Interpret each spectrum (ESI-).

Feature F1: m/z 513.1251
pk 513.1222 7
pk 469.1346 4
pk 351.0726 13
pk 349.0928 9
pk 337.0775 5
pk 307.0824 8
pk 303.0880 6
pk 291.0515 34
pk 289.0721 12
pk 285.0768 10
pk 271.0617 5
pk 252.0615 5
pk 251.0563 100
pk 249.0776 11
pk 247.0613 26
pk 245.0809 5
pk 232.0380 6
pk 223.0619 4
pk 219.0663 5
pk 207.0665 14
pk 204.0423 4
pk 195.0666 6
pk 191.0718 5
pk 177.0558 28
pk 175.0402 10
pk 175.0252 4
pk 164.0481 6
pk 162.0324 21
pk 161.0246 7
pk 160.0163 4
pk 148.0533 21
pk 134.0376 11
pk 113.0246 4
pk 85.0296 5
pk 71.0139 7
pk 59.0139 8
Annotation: Likely formula C22H26O14 ([M-H]-, ion C22H25O14-). Energy setting: 27.5.
Peaks: 59.0139: C2H3O2-; 71.0139: C3H3O2-; 85.0296: C4H5O2-; 113.0246: C5H5O3-; 134.0376: C8H6O2-•; 148.0533: C9H8O2-•; 161.0246: C9H5O3-; 162.0324: C9H6O3-•; 175.0402: C10H7O3-; 177.0558: C10H9O3-; 191.0718: C11H11O3-; 195.0666: C10H11O4-; 207.0665: C11H11O4-; 219.0663: C12H11O4-; 223.0619: C11H11O5-; 247.0613: C13H11O5-; 249.0776: C13H13O5-; 251.0563: C12H11O6-; 271.0617: C15H11O5-; 285.0768: C16H13O5-; 289.0721: C15H13O6-; 291.0515: C14H11O7-; 303.0880: C16H15O6-; 307.0824: C15H15O7-; 337.0775: C12H17O11-; 349.0928: C17H17O8-; 351.0726: C16H15O9-; 469.1346: C21H25O12-; 513.1222: precursor

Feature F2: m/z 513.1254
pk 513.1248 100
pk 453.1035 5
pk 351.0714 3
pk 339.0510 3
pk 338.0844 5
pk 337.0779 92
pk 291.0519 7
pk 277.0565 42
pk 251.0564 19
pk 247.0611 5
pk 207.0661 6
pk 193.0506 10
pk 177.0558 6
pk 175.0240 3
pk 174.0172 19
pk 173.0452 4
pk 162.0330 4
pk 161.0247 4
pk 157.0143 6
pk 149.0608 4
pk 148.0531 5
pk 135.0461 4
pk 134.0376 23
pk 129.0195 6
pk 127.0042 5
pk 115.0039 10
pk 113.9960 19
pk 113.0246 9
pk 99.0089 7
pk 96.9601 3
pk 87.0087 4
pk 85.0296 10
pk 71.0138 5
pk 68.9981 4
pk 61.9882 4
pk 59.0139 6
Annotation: Likely formula C22H26O14 ([M-H]-, ion C22H25O14-). Energy setting: 27.5.
Peaks: 59.0139: C2H3O2-; 71.0138: C3H3O2-; 85.0296: C4H5O2-; 87.0087: C3H3O3-; 99.0089: C4H3O3-; 113.0246: C5H5O3-; 113.9960: C4H2O4-•; 115.0039: C4H3O4-; 127.0042: C5H3O4-; 129.0195: C5H5O4-; 134.0376: C8H6O2-•; 135.0461: C8H7O2-; 149.0608: C9H9O2-; 157.0143: C6H5O5-; 161.0247: C9H5O3-; 174.0172: C6H6O6-•; 177.0558: C10H9O3-; 193.0506: C10H9O4-; 207.0661: C11H11O4-; 247.0611: C13H11O5-; 251.0564: C12H11O6-; 277.0565: C10H13O9-; 291.0519: C14H11O7-; 337.0779: C12H17O11-; 453.1035: C20H21O12-; 513.1248: precursor

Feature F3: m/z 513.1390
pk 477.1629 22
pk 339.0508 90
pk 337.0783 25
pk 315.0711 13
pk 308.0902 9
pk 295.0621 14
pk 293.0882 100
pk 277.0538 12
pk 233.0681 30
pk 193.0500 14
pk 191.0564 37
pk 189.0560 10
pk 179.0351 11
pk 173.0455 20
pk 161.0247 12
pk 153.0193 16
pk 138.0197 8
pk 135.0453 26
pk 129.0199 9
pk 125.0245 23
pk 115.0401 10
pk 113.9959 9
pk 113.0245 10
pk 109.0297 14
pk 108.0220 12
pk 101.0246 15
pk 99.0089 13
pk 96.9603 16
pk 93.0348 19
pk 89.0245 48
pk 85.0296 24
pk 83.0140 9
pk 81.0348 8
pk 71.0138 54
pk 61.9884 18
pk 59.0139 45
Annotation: Ion formula C20H30ClO13-; adduct and structure open. Energy setting: 27.5.
Peaks: 59.0139: C2H3O2-; 71.0138: C3H3O2-; 81.0348: C5H5O-; 83.0140: C4H3O2-; 85.0296: C4H5O2-; 89.0245: C3H5O3-; 93.0348: C6H5O-; 99.0089: C4H3O3-; 101.0246: C4H5O3-; 108.0220: C6H4O2-•; 109.0297: C6H5O2-; 113.0245: C5H5O3-; 115.0401: C5H7O3-; 125.0245: C6H5O3-; 129.0199: C5H5O4-; 135.0453: C8H7O2-; 153.0193: C7H5O4-; 161.0247: C9H5O3-; 173.0455: C7H9O5-; 179.0351: C9H7O4-; 189.0560: C11H9O3-; 191.0564: C7H11O6-; 193.0500: C10H9O4-; 233.0681: C9H13O7-; 293.0882: C11H17O9-; 337.0783: C12H17O11-; 477.1629: C20H29O13-

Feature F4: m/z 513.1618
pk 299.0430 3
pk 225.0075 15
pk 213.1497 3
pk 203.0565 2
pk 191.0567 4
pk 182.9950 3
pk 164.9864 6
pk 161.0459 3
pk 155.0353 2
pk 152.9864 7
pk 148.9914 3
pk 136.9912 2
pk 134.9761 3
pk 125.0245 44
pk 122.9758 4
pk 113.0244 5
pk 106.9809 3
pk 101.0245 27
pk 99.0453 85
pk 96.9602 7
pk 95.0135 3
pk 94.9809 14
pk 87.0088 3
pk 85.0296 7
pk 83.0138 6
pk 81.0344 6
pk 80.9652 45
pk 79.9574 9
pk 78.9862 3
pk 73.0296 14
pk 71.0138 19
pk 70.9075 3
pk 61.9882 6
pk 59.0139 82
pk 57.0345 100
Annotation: Likely formula C23H30O13 ([M-H]-, ion C23H29O13-). Energy setting: 27.5.
Peaks: 57.0345: C3H5O-; 59.0139: C2H3O2-; 71.0138: C3H3O2-; 73.0296: C3H5O2-; 81.0344: C5H5O-; 83.0138: C4H3O2-; 85.0296: C4H5O2-; 99.0453: C5H7O2-; 101.0245: C4H5O3-; 113.0244: C5H5O3-; 125.0245: C6H5O3-

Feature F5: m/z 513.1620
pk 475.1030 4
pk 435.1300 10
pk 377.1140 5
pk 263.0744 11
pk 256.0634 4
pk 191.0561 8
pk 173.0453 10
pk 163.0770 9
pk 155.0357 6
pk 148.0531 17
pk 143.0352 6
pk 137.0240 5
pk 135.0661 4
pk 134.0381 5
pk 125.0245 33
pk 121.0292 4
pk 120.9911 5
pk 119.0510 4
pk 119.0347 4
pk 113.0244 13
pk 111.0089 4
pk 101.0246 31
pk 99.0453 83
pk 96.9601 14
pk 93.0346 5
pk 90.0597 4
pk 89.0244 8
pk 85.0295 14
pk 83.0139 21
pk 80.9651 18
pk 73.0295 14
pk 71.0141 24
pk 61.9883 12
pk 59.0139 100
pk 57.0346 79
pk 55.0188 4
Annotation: Ion formula C23H29O13-; adduct and structure open. Energy setting: 27.5.
Peaks: 55.0188: C3H3O-; 57.0346: C3H5O-; 59.0139: C2H3O2-; 71.0141: C3H3O2-; 73.0295: C3H5O2-; 83.0139: C4H3O2-; 85.0295: C4H5O2-; 89.0244: C3H5O3-; 93.0346: C6H5O-; 99.0453: C5H7O2-; 101.0246: C4H5O3-; 111.0089: C5H3O3-; 113.0244: C5H5O3-; 119.0347: C4H7O4-; 121.0292: C7H5O2-; 125.0245: C6H5O3-; 135.0661: C5H11O4-; 137.0240: C7H5O3-; 143.0352: C6H7O4-; 148.0531: C9H8O2-•; 155.0357: C7H7O4-; 163.0770: C10H11O2-; 173.0453: C7H9O5-; 191.0561: C7H11O6-; 435.1300: C21H23O10-

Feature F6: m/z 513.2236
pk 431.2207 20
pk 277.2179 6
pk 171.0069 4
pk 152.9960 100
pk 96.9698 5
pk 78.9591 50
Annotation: Unassigned. Energy setting: 27.5.

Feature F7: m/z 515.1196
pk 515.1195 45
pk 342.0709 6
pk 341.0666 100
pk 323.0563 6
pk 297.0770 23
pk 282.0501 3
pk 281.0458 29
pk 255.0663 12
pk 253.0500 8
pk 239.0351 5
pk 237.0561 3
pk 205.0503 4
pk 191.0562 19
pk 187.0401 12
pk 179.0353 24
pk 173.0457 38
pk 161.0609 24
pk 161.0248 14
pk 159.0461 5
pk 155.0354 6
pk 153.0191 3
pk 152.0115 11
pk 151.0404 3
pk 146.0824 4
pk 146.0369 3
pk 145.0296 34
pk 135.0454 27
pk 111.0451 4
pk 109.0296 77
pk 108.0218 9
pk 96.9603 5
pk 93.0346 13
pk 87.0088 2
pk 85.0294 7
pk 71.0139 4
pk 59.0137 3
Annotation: Likely formula C25H24O12 ([M-H]-, ion C25H23O12-). Energy setting: 27.5.
Peaks: 71.0139: C3H3O2-; 85.0294: C4H5O2-; 93.0346: C6H5O-; 109.0296: C6H5O2-; 111.0451: C6H7O2-; 135.0454: C8H7O2-; 145.0296: C9H5O2-; 152.0115: C7H4O4-•; 155.0354: C7H7O4-; 159.0461: C10H7O2-; 161.0248: C9H5O3-; 161.0609: C10H9O2-; 173.0457: C7H9O5-; 179.0353: C9H7O4-; 187.0401: C11H7O3-; 191.0562: C7H11O6-; 255.0663: C15H11O4-; 281.0458: C16H9O5-; 297.0770: C17H13O5-; 323.0563: C18H11O6-; 341.0666: C18H13O7-; 515.1195: precursor

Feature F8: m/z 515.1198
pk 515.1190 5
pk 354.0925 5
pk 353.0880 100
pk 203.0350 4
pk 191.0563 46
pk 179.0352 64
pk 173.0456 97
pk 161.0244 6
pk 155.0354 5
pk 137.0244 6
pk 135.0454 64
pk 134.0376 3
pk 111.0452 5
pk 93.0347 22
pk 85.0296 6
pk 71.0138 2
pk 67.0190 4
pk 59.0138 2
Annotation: Level 2: 3,4-di-O-caffeoylquinic acid | C25H24O12 | [M-H]- | O=C(C=Cc1ccc(O)c(O)c1)OC1CC(O)(C(=O)O)CC(O)C1OC(=O)C=Cc1ccc(O)c(O)c1. Compound class: Organic oxygen compounds > Organooxygen compounds. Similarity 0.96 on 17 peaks. Energy setting: 27.5.
Peaks: 59.0138: C2H3O2- acetate or sugar cross-ring ion; 67.0190: C4H3O-; 71.0138: C3H3O2-; 85.0296: C4H5O2-; 93.0347: C6H5O-; 111.0452: C6H7O2-; 135.0454: C8H7O2-; 137.0244: C7H5O3-; 155.0354: C7H7O4-; 161.0244: C9H5O3-; 173.0456: C7H9O5-; 179.0352: C9H7O4- caffeate; 191.0563: C7H11O6- quinate; 203.0350: C11H7O4-; 353.0880: C16H17O9-; 515.1190: precursor

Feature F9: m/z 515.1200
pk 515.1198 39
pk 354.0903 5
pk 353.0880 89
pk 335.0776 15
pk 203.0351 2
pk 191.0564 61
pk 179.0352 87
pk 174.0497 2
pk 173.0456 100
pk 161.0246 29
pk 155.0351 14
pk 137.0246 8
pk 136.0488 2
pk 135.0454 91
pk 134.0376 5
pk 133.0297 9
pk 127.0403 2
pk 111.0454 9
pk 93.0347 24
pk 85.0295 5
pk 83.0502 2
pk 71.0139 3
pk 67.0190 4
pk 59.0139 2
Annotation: Level 2: 3,4-di-O-caffeoylquinic acid | C25H24O12 | [M-H]- | O=C(C=Cc1ccc(O)c(O)c1)OC1CC(O)(C(=O)O)CC(O)C1OC(=O)C=Cc1ccc(O)c(O)c1 Stereochemistry is not determined. Belongs to Organic oxygen compounds / Organooxygen compounds. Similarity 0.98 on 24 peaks. Energy setting: 27.5.
Peaks: 59.0139: C2H3O2- acetate or sugar cross-ring ion; 67.0190: C4H3O-; 71.0139: C3H3O2-; 83.0502: C5H7O-; 85.0295: C4H5O2-; 93.0347: C6H5O-; 111.0454: C6H7O2-; 127.0403: C6H7O3-; 133.0297: C8H5O2-; 135.0454: C8H7O2-; 137.0246: C7H5O3-; 155.0351: C7H7O4-; 161.0246: C9H5O3-; 173.0456: C7H9O5-; 179.0352: C9H7O4- caffeate; 191.0564: C7H11O6- quinate; 203.0351: C11H7O4-; 335.0776: C16H15O8-; 353.0880: C16H17O9-; 515.1198: precursor

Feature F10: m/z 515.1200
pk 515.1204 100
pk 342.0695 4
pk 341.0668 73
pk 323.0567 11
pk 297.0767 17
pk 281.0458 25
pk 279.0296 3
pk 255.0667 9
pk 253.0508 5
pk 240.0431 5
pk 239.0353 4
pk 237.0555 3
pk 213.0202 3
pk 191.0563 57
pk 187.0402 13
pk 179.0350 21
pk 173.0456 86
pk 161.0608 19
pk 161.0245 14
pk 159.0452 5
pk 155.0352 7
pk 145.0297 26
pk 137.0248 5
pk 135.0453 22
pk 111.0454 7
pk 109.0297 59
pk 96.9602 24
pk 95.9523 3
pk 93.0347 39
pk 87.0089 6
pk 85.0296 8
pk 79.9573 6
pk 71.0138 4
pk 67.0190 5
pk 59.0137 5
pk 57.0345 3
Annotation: Likely formula C25H24O12 ([M-H]-, ion C25H23O12-). Energy setting: 27.5.
Peaks: 59.0137: C2H3O2-; 67.0190: C4H3O-; 71.0138: C3H3O2-; 85.0296: C4H5O2-; 87.0089: C3H3O3-; 93.0347: C6H5O-; 109.0297: C6H5O2-; 111.0454: C6H7O2-; 135.0453: C8H7O2-; 137.0248: C7H5O3-; 145.0297: C9H5O2-; 155.0352: C7H7O4-; 159.0452: C10H7O2-; 161.0245: C9H5O3-; 161.0608: C10H9O2-; 173.0456: C7H9O5-; 179.0350: C9H7O4-; 187.0402: C11H7O3-; 191.0563: C7H11O6-; 253.0508: C15H9O4-; 255.0667: C15H11O4-; 281.0458: C16H9O5-; 297.0767: C17H13O5-; 323.0567: C18H11O6-; 341.0668: C18H13O7-; 515.1204: precursor

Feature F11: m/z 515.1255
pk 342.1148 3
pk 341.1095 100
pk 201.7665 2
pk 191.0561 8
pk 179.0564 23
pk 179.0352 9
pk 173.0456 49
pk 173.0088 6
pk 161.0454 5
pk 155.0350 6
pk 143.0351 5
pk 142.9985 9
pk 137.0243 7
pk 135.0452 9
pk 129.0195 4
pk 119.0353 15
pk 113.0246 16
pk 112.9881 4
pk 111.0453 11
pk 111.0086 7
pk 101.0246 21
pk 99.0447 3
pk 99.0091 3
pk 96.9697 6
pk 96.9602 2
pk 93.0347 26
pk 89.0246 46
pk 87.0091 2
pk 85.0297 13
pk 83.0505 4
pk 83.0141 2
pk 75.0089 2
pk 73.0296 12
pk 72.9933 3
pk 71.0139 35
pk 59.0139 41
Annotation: Ion formula C18H27O17-; adduct and structure open. Energy setting: 27.5.
Peaks: 59.0139: C2H3O2-; 71.0139: C3H3O2-; 73.0296: C3H5O2-; 83.0505: C5H7O-; 85.0297: C4H5O2-; 89.0246: C3H5O3-; 93.0347: C6H5O-; 101.0246: C4H5O3-; 111.0086: C5H3O3-; 111.0453: C6H7O2-; 112.9881: C4HO4-; 113.0246: C5H5O3-; 119.0353: C4H7O4-; 129.0195: C5H5O4-; 135.0452: C8H7O2-; 137.0243: C7H5O3-; 142.9985: C5H3O5-; 143.0351: C6H7O4-; 155.0350: C7H7O4-; 161.0454: C6H9O5-; 173.0088: C6H5O6-; 173.0456: C7H9O5-; 179.0352: C9H7O4-; 179.0564: C6H11O6-; 191.0561: C7H11O6-; 341.1095: C12H21O11-

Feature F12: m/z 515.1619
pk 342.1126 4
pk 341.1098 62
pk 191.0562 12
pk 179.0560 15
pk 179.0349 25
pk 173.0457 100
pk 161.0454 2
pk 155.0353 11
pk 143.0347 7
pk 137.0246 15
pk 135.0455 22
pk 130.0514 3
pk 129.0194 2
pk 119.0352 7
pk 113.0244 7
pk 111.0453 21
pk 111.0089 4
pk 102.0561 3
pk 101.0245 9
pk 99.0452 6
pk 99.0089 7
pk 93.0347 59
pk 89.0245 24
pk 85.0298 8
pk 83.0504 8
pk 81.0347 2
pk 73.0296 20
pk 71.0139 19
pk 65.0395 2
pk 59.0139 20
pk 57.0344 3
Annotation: Ion formula C19H31O16-; adduct and structure open. Energy setting: 27.5.
Peaks: 59.0139: C2H3O2-; 71.0139: C3H3O2-; 73.0296: C3H5O2-; 83.0504: C5H7O-; 85.0298: C4H5O2-; 89.0245: C3H5O3-; 93.0347: C6H5O-; 99.0089: C4H3O3-; 99.0452: C5H7O2-; 101.0245: C4H5O3-; 111.0453: C6H7O2-; 113.0244: C5H5O3-; 119.0352: C4H7O4-; 135.0455: C8H7O2-; 137.0246: C7H5O3-; 143.0347: C6H7O4-; 155.0353: C7H7O4-; 173.0457: C7H9O5-; 179.0349: C9H7O4-; 179.0560: C6H11O6-; 191.0562: C7H11O6-; 341.1098: C12H21O11-

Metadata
Organism listed for the study: Phyllostachys edulis
MS platform: Q Exactive
Study: Reference metabolome of Phyllostachys edulis, several tissues, redundant spectra removed
